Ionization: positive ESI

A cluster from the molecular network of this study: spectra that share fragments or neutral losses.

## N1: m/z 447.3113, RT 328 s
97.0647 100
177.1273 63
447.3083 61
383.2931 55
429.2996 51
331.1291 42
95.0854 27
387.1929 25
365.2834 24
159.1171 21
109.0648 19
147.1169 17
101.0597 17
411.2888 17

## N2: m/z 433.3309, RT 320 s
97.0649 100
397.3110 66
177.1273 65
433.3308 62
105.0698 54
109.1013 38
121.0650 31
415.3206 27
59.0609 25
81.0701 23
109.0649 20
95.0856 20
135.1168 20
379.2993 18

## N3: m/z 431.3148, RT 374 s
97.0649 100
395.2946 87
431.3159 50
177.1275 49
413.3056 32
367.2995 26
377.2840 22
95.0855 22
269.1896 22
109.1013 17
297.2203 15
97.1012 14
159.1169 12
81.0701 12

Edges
N2 vs N3: delta m/z 2.0161, +H2
N1 vs N3: delta m/z 15.9965, +O

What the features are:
N3: Main product ions: 395.2946 C27H39O2+, 177.1275 C12H17O+, 97.0649 C6H9O+. C27H42O4, seen as [M+H]+; assigned to CC(CCCC(C)C1CCC2C3C(O)CC4=CC(=O)CCC4(C)C3CCC12C)C(=O)O. Likely class: Steroids and steroid derivatives.
N2: Main product ions: 397.3110 C27H41O2+, 177.1273 C12H17O+, 97.0649 C6H9O+. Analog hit: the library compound | CC(CCCC(C)C1CCC2C3C(O)C=C4CC(=O)CCC4(C)C3CCC12C)C(=O)O | [M+H]+ | delta +2.0157 | +H2. Ion C27H45O4+, neutral C27H44O4. The link is tentative.
N1: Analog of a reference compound (CC(CCCC(C)C1CCC2C3C(O)C=C4CC(=O)CCC4(C)C3CCC12C)C(=O)O); mass difference +15.9949, +O. Formula C27H42O5, [M+H]+. Treat the relationship as a lead only.
